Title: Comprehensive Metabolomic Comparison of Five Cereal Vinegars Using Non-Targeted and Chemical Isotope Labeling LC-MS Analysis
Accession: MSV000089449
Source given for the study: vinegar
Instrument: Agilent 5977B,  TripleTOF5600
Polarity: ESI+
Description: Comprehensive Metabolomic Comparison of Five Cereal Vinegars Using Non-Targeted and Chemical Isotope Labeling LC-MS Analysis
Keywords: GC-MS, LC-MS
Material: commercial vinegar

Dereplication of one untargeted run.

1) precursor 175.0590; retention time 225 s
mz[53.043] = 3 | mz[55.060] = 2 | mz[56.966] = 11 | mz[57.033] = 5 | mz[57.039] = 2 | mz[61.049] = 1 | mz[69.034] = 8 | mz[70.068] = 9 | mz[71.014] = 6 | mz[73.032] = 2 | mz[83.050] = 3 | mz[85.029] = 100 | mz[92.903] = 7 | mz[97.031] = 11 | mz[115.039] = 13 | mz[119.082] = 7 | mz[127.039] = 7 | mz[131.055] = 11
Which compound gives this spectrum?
The ion is C7H11O5+. Confidence 1.00.
Structure candidates for C7H12O6 [M+H-H2O]+, most likely first: CC(=O)OC1C(CO)OC(O)C1O: 13% | CC(=O)OC1C(O)OC(CO)C1O: 13% | (2,3,5-trihydroxyoxan-4-yl) acetate, CC(=O)OC1C(O)COC(O)C1O: 4% | other: 70%
Peak formulas, by exact mass: 57.033 C3H5O+ | 69.034 C4H5O+ | 71.014 C3H3O2+ | 85.029 C4H5O2+ | 115.039 C5H7O3+ | 127.039 C6H7O3+

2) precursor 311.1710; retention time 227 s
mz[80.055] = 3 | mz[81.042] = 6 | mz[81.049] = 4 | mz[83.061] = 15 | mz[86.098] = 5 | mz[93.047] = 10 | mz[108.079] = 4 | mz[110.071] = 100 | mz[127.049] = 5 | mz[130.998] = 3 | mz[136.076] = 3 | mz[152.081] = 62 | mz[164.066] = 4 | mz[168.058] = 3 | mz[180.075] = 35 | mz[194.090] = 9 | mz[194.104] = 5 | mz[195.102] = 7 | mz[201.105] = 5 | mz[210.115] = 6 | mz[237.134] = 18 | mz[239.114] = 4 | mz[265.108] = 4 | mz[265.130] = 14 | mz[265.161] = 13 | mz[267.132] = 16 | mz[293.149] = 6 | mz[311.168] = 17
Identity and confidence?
The ion is C14H23N4O4+. This ion alone may not settle the call. Confidence 0.93.
Peak formulas, by exact mass: 83.061 C4H7N2+ | 110.071 C5H8N3+ | 164.066 C4H10N3O4+ | 195.102 C11H15O3+ | 237.134 C11H17N4O2+ | 239.114 C10H15N4O3+ | 265.130 C12H17N4O3+

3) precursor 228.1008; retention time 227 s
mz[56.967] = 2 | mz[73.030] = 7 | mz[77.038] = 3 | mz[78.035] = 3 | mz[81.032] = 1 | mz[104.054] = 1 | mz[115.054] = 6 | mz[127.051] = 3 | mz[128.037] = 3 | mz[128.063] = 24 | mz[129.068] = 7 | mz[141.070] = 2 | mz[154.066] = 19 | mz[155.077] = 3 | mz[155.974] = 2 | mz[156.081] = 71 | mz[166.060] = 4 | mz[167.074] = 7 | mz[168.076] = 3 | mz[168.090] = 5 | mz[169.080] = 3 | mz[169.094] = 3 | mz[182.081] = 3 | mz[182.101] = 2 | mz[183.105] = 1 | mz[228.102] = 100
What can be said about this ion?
The ion is C14H14NO2+. Confidence 1.00.
Structure candidates for C14H14NO2 [M]+, most likely first: 2-(3-phenylpyridin-1-ium-1-yl)propanoic acid, CC(C(=O)O)[n+]1cccc(-c2ccccc2)c1: 18% | CC(C(=O)O)[n+]1ccc(-c2ccccc2)cc1 (in silico): 7% | 3-(4-phenylpyridin-1-ium-1-yl)propanoic acid, O=C(O)CC[n+]1ccc(-c2ccccc2)cc1: 7% | other: 68%
Peak formulas, by exact mass: 78.035 C5H4N+ | 115.054 C9H7+ | 128.063 C10H8+• | 154.066 C11H8N+ | 156.081 C11H10N+ | 228.102 C14H14NO2+ (precursor)

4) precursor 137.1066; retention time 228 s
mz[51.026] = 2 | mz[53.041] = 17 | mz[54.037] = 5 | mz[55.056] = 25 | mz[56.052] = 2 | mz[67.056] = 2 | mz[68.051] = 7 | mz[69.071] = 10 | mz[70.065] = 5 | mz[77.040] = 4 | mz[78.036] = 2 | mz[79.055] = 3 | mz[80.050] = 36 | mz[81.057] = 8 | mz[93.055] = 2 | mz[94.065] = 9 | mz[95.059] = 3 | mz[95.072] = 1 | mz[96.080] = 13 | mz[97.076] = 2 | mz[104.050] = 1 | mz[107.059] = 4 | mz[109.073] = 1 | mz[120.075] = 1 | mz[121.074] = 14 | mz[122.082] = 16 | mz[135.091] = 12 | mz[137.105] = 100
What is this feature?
2,3,5,6-Tetramethylpyrazine, C8H12N2, [M+H]+, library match (level 2). SMILES Cc1nc(C)c(C)nc1C. Class: Organoheterocyclic compounds > Diazines.
Peak formulas, by exact mass: 68.051 C4H6N+ | 70.065 C4H8N+ | 77.040 C6H5+ | 79.055 C6H7+ | 80.050 C5H6N+ | 94.065 C6H8N+ | 97.076 C5H9N2+

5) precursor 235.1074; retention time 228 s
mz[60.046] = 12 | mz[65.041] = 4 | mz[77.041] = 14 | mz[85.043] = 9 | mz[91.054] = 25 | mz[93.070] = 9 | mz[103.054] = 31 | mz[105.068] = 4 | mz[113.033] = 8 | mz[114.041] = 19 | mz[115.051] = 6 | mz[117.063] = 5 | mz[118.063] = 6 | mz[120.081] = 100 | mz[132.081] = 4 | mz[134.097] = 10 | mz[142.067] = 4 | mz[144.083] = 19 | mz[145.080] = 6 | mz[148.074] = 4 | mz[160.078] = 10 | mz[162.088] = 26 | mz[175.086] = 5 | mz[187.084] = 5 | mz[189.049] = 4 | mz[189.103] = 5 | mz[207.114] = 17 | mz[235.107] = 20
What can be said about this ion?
Likely formula C12H14N2O3 ([M+H]+, ion C12H15N2O3+). Likely class: Carboxylic acids and derivatives. Confidence 0.90.
Structure candidates for C12H14N2O3 [M+H]+, most likely first: CYCLO(-PHE-SER), O=C1NC(Cc2ccccc2)C(=O)NC1CO: 43% | 6-benzyl-3-hydroxy-3-methylpiperazine-2,5-dione, CC1(O)NC(=O)C(Cc2ccccc2)NC1=O: 6% | NC(CO)C1=NC(Cc2ccccc2)C(=O)O1 (in silico): 3% | other: 48%
Peak formulas, by exact mass: 91.054 C7H7+ | 93.070 C7H9+ | 103.054 C8H7+ | 115.051 C4H7N2O2+ | 120.081 C8H10N+ | 132.081 C9H10N+ | 134.097 C9H12N+ | 175.086 C10H11N2O+ | 189.103 C11H13N2O+ | 207.114 C11H15N2O2+ | 235.107 C12H15N2O3+ (precursor)

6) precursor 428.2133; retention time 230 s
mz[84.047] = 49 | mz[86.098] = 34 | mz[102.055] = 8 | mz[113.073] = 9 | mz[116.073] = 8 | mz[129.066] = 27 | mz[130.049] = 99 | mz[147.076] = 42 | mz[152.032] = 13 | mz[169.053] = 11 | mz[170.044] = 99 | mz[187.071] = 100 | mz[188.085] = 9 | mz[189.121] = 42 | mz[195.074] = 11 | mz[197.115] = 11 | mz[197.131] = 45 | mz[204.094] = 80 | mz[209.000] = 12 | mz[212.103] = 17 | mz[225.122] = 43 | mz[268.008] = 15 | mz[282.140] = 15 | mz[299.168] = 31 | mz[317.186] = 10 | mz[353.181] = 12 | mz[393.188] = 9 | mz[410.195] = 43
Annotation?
Likely formula C18H29N5O7 ([M+H]+, ion C18H30N5O7+). Likely class: Polypeptides. Confidence 0.95.
Peak formulas, by exact mass: 102.055 C4H8NO2+ | 129.066 C5H9N2O2+ | 130.049 C5H8NO3+ | 169.053 C11H7NO+• | 187.071 C7H11N2O4+ | 197.115 C9H15N3O2+• | 212.103 C9H14N3O3+ | 282.140 C8H20N5O6+ | 353.181 C16H25N4O5+

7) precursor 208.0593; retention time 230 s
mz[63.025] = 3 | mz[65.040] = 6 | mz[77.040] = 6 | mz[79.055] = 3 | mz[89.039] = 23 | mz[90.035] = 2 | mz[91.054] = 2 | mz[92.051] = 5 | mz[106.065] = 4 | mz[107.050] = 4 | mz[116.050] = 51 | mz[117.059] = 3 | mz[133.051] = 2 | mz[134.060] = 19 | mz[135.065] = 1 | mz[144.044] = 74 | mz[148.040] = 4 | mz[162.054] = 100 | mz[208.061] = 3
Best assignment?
The ion is C10H10NO4+. Likely class: Indoles and derivatives. Confidence 1.00.
Peak formulas, by exact mass: 89.039 C7H5+ | 106.065 C7H8N+ | 107.050 C7H7O+ | 116.050 C8H6N+ | 134.060 C8H8NO+ | 144.044 C9H6NO+ | 162.054 C9H8NO2+ | 208.061 C10H10NO4+ (precursor)

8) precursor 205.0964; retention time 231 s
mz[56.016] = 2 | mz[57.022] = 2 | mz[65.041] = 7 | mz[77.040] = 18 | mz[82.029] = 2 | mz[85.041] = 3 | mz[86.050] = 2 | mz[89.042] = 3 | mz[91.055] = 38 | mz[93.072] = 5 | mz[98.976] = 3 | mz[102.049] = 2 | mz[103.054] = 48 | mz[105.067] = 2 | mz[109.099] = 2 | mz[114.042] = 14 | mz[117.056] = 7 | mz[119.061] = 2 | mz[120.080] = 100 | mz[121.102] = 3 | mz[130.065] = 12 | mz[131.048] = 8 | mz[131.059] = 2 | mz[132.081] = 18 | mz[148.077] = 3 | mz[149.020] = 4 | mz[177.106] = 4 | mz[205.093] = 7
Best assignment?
Likely formula C11H12N2O2 ([M+H]+, ion C11H13N2O2+). Likely class: Carboxylic acids and derivatives. Confidence 0.95.
Structure candidates for C11H12N2O2 [M+H]+, most likely first: O=C1CNC(=O)C(Cc2ccccc2)N1: 30% | O=C1N=C(CO)NC1Cc1ccccc1 (in silico): 5% | 2-(aminomethyl)-4-benzyl-4H-1,3-oxazol-5-one, NCC1=NC(Cc2ccccc2)C(=O)O1: 4% | other: 61%
Peak formulas, by exact mass: 77.040 C6H5+ | 91.055 C7H7+ | 103.054 C8H7+ | 120.080 C8H10N+ | 130.065 C9H8N+ | 132.081 C9H10N+

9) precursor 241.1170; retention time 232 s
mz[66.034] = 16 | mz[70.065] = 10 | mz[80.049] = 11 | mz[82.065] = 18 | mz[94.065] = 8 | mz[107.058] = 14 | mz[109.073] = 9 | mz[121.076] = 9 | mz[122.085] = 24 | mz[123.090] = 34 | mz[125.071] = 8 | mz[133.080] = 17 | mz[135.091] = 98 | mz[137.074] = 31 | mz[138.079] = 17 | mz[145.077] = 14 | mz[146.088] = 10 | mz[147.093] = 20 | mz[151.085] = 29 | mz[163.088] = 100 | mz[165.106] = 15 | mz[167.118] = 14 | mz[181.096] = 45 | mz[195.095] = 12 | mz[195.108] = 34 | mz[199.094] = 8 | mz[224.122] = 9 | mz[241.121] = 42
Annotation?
Likely formula C11H16N2O4 ([M+H]+, ion C11H17N2O4+). Likely class: Diazines. Confidence 0.96.
Peak formulas, by exact mass: 66.034 C4H4N+ | 70.065 C4H8N+ | 80.049 C5H6N+ | 82.065 C5H8N+ | 94.065 C6H8N+ | 121.076 C7H9N2+ | 122.085 C7H10N2+• | 125.071 C6H9N2O+ | 135.091 C8H11N2+ | 138.079 C7H10N2O+• | 145.077 C9H9N2+ | 147.093 C9H11N2+ | 163.088 C9H11N2O+ | 167.118 C9H15N2O+ | 181.096 C9H13N2O2+ | 241.121 C11H17N2O4+ (precursor)

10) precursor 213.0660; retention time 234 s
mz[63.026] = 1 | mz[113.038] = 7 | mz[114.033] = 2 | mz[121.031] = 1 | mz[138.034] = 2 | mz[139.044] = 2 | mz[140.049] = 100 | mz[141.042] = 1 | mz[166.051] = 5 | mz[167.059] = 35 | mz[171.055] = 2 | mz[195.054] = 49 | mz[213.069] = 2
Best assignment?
Likely formula C12H8N2O2 ([M+H]+, ion C12H9N2O2+). Confidence 0.99.
Peak formulas, by exact mass: 113.038 C9H5+ | 140.049 C10H6N+ | 167.059 C11H7N2+ | 195.054 C12H7N2O+

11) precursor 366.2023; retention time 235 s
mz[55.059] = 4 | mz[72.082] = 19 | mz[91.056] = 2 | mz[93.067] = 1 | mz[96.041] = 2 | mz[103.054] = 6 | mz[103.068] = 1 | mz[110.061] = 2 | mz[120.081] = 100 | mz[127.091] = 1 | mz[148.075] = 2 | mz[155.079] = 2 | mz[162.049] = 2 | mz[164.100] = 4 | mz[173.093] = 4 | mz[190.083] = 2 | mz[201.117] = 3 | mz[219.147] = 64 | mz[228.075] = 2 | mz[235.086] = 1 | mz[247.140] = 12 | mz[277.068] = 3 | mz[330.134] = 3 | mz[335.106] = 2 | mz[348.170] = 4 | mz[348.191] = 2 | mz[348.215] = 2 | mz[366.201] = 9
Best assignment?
Likely formula C18H27N3O5 ([M+H]+, ion C18H28N3O5+). Likely class: Polypeptides. Confidence 0.98.
Structure candidates for C18H27N3O5 [M+H]+, most likely first: Phe-Val-Thr, CC(C)C(NC(=O)C(N)Cc1ccccc1)C(=O)NC(C(=O)O)C(C)O: 21% | Val-Phe-Thr, CC(C)C(N)C(=O)NC(Cc1ccccc1)C(=O)NC(C(=O)O)C(C)O: 6% | other: 73%
Peak formulas, by exact mass: 72.082 C4H10N+ | 103.054 C8H7+ | 120.081 C8H10N+ | 173.093 C7H13N2O3+ | 366.201 C18H28N3O5+ (precursor)

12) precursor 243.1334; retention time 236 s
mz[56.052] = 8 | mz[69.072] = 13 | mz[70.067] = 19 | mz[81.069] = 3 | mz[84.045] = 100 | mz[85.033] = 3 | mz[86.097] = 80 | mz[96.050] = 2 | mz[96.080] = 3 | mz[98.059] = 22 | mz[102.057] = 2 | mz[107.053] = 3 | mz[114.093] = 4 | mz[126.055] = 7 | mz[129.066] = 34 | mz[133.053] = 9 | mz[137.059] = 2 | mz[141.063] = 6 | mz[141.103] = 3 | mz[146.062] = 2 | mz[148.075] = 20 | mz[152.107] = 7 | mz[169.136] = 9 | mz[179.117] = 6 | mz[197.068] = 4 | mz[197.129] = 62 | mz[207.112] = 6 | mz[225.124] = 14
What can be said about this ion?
Likely formula C11H18N2O4 ([M+H]+, ion C11H19N2O4+). Likely class: Carboxylic acids and derivatives. Confidence 0.80.
Structure candidates for C11H18N2O4 [M+H]+, most likely first: 3-(5-butan-2-yl-3,6-dioxopiperazin-2-yl)propanoic acid, CCC(C)C1NC(=O)C(CCC(=O)O)NC1=O: 4% | PyroglutamylIsoleucine, CCC(C)C(NC(=O)C1CCC(=O)N1)C(=O)O: 4% | Pyroglutamylleucine, CC(C)CC(NC(=O)C1CCC(=O)N1)C(=O)O: 4% | other: 88%
Peak formulas, by exact mass: 84.045 C4H6NO+ | 86.097 C5H12N+ | 98.059 C5H8NO+ | 126.055 C6H8NO2+ | 129.066 C5H9N2O2+ | 152.107 C9H14NO+ | 197.129 C10H17N2O2+ | 207.112 C11H15N2O2+ | 225.124 C11H17N2O3+

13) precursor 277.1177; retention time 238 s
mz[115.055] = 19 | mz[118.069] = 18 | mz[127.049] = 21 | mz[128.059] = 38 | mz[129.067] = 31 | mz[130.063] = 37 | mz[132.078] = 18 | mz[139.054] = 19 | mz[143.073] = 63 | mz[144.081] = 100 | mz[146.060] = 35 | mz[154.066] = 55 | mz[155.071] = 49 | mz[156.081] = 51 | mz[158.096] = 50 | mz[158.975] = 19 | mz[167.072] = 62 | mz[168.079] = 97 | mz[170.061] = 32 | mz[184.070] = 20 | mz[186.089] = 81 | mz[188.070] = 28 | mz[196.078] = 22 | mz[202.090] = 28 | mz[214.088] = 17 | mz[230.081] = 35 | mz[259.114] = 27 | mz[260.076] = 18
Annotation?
Likely formula C14H16N2O4 ([M+H]+, ion C14H17N2O4+). Confidence 0.94.
Structure candidates for C14H16N2O4 [M+H]+, most likely first: O=C(O)C1Cc2c([nH]c3ccccc23)C(C(O)CO)N1: 7% | O=C(O)C1Cc2c([nH]c3ccccc23)C(CO)(CO)N1: 5% | other: 88%
Peak formulas, by exact mass: 115.055 C9H7+ | 127.049 C5H7N2O2+ | 139.054 C11H7+ | 143.073 C10H9N+• | 144.081 C10H10N+ | 146.060 C9H8NO+ | 154.066 C11H8N+ | 155.071 C8H11O3+ | 156.081 C11H10N+ | 158.096 C11H12N+ | 167.072 C12H9N+• | 168.079 C9H12O3+• | 170.061 C11H8NO+ | 188.070 C11H10NO2+ | 214.088 C13H12NO2+ | 230.081 C13H12NO3+

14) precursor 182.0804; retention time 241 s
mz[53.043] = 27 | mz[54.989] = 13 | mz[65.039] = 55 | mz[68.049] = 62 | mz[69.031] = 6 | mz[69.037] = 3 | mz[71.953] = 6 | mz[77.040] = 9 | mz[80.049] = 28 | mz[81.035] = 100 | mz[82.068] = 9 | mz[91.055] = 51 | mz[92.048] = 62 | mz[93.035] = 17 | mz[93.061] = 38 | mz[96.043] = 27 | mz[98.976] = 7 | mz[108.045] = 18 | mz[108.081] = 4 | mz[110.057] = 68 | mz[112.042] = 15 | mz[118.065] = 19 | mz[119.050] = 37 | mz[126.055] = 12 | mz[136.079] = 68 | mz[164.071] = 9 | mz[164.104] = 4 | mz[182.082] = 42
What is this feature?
The ion is C9H12NO3+. Confidence 1.00.
Peak formulas, by exact mass: 65.039 C5H5+ | 68.049 C4H6N+ | 80.049 C5H6N+ | 81.035 C5H5O+ | 91.055 C7H7+ | 108.045 C6H6NO+ | 118.065 C8H8N+ | 119.050 C8H7O+ | 126.055 C6H8NO2+ | 164.071 C9H10NO2+ | 182.082 C9H12NO3+ (precursor)

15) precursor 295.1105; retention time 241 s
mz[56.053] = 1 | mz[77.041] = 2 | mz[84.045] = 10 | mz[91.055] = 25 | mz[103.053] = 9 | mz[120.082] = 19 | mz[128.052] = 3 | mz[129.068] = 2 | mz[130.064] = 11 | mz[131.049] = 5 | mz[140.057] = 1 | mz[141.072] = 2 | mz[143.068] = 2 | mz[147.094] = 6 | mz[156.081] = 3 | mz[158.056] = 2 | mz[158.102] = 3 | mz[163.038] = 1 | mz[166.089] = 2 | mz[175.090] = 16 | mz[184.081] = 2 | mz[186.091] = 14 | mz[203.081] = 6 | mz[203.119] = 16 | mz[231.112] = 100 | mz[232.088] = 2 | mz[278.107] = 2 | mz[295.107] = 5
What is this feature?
Likely formula C14H18N2O3S ([M+H]+, ion C14H19N2O3S+). Likely class: Carboxylic acids and derivatives. Confidence 0.91.
Peak formulas, by exact mass: 84.045 C4H6NO+ | 91.055 C7H7+ | 120.082 C8H10N+ | 130.064 C9H8N+ | 131.049 C9H7O+ | 175.090 C7H15N2OS+ | 186.091 C12H12NO+ | 203.081 C11H11N2O2+ | 203.119 C12H15N2O+ | 231.112 C13H15N2O2+

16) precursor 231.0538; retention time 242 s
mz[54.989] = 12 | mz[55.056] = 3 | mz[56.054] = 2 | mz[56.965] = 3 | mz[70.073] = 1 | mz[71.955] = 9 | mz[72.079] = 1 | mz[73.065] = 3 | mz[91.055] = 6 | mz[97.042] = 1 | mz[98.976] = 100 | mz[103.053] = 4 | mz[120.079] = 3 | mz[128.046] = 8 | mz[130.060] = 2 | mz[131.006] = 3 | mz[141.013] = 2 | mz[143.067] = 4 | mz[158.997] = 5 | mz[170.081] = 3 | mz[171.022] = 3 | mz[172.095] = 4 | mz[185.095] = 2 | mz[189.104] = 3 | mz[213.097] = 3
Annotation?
Unassigned.

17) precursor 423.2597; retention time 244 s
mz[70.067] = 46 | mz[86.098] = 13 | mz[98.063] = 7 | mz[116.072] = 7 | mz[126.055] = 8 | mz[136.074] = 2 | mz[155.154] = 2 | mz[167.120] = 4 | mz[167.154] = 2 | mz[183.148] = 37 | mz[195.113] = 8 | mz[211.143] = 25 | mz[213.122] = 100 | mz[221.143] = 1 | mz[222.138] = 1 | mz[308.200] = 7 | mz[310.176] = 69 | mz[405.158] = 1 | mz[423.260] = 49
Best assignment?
Likely formula C21H34N4O5 ([M+H]+, ion C21H35N4O5+). Likely class: Polypeptides. Confidence 0.98.
Structure candidates for C21H34N4O5 [M+H]+, most likely first: CC(C)CC(N)C(=O)N1CCCC1C(=O)N1CCCC1C(=O)N1CCCC1C(=O)O (in silico): 12% | CCC(C)C(N)C(=O)N1CCCC1C(=O)N1CCCC1C(=O)N1CCCC1C(=O)O (in silico): 9% | other: 79%
Peak formulas, by exact mass: 116.072 C5H10NO2+ | 126.055 C6H8NO2+ | 183.148 C10H19N2O+ | 195.113 C10H15N2O2+ | 213.122 C10H17N2O3+ | 310.176 C15H24N3O4+ | 423.260 C21H35N4O5+ (precursor)

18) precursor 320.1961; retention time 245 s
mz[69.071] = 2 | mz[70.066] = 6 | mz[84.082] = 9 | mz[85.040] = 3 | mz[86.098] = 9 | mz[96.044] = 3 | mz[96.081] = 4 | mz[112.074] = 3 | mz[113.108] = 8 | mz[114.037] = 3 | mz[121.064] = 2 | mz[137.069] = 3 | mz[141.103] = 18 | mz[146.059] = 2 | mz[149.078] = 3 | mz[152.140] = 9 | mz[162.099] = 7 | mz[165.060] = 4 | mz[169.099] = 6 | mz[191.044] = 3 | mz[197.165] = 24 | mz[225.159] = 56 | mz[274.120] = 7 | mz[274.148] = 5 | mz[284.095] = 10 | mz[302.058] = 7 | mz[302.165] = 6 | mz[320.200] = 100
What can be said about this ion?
The ion is C17H26N3O3+. Confidence 0.95.
Peak formulas, by exact mass: 69.071 C5H9+ | 70.066 C4H8N+ | 84.082 C5H10N+ | 85.040 C3H5N2O+ | 86.098 C5H12N+ | 96.044 C5H6NO+ | 96.081 C6H10N+ | 113.108 C6H13N2+ | 141.103 C7H13N2O+ | 146.059 C9H8NO+ | 197.165 C11H21N2O+ | 225.159 C12H21N2O2+ | 302.165 C17H22N2O3+• | 320.200 C17H26N3O3+ (precursor)

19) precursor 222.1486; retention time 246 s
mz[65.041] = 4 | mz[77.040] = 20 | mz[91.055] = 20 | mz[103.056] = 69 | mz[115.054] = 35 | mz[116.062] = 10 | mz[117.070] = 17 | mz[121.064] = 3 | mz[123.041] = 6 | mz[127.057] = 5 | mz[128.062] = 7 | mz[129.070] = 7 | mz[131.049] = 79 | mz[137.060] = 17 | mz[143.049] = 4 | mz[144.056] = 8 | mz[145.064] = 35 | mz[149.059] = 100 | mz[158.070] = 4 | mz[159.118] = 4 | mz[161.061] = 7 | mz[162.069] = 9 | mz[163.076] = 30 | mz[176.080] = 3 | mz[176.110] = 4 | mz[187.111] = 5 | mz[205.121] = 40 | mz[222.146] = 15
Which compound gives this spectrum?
The ion is C13H20NO2+. Likely class: Tetrahydroisoquinolines. Confidence 1.00.
Peak formulas, by exact mass: 91.055 C7H7+ | 115.054 C9H7+ | 117.070 C9H9+ | 129.070 C10H9+ | 137.060 C8H9O2+ | 145.064 C10H9O+ | 149.059 C9H9O2+ | 163.076 C10H11O2+ | 187.111 C13H15O+

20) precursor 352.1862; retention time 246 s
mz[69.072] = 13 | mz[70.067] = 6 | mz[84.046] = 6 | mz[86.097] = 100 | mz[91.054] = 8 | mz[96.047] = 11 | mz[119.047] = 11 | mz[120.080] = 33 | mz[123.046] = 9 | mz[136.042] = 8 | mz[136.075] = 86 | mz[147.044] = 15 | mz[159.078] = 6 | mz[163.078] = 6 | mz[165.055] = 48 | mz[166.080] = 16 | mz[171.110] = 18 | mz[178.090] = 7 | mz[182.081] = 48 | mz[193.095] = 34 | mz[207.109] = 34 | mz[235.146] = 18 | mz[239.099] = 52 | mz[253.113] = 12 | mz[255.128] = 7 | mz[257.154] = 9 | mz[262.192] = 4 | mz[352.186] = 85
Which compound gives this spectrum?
Likely formula C17H25N3O5 ([M+H]+, ion C17H26N3O5+). Likely class: Polypeptides. Confidence 0.93.
Structure candidates for C17H25N3O5 [M+H]+, most likely first: Leu-Gly-Tyr, CC(C)CC(N)C(=O)NCC(=O)NC(Cc1ccc(O)cc1)C(=O)O: 51% | Ile-Gly-Tyr, CCC(C)C(N)C(=O)NCC(=O)NC(Cc1ccc(O)cc1)C(=O)O: 7% | Gly-Leu-Tyr, CC(C)CC(NC(=O)CN)C(=O)NC(Cc1ccc(O)cc1)C(=O)O: 4% | other: 38%
Peak formulas, by exact mass: 86.097 C5H12N+ | 91.054 C7H7+ | 119.047 C6H5N3+• | 120.080 C8H10N+ | 136.075 C8H10NO+ | 147.044 C9H7O2+ | 165.055 C9H9O3+ | 182.081 C9H12NO3+ | 235.146 C13H19N2O2+ | 262.192 C15H24N3O+ | 352.186 C17H26N3O5+ (precursor)

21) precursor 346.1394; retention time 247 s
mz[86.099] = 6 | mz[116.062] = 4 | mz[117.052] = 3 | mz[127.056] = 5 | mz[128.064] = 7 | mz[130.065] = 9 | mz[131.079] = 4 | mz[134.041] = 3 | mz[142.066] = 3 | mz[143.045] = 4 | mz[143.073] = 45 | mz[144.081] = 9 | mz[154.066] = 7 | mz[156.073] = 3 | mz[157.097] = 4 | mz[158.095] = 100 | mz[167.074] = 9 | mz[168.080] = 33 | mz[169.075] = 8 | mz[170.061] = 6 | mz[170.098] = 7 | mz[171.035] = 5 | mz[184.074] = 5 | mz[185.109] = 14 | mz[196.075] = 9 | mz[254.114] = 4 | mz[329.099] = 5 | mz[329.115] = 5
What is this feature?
Likely formula C17H19N3O5 ([M+H]+, ion C17H20N3O5+). Likely class: Carboxylic acids and derivatives. Confidence 0.96.
Structure candidates for C17H19N3O5 [M+H]+, most likely first: CC1NC(C(=O)NC(CC(=O)O)C(=O)O)Cc2c1[nH]c1ccccc21 (in silico): 14% | other: 86%
Peak formulas, by exact mass: 130.065 C9H8N+ | 143.073 C10H9N+• | 144.081 C10H10N+ | 154.066 C11H8N+ | 157.097 C7H13N2O2+ | 170.061 C11H8NO+ | 170.098 C12H12N+ | 196.075 C13H10NO+ | 329.115 C17H17N2O5+

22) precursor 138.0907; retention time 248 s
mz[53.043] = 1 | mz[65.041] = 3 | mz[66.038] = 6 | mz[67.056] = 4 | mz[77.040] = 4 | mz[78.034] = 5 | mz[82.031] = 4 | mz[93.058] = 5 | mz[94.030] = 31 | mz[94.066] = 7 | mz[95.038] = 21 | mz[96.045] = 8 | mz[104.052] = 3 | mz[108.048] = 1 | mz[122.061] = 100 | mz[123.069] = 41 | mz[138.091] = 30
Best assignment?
Likely formula C8H11NO ([M+H]+, ion C8H12NO+). Confidence 0.98.
Peak formulas, by exact mass: 78.034 C5H4N+ | 94.030 C5H4NO+ | 94.066 C6H8N+ | 96.045 C5H6NO+ | 122.061 C7H8NO+ | 123.069 C7H9NO+• | 138.091 C8H12NO+ (precursor)
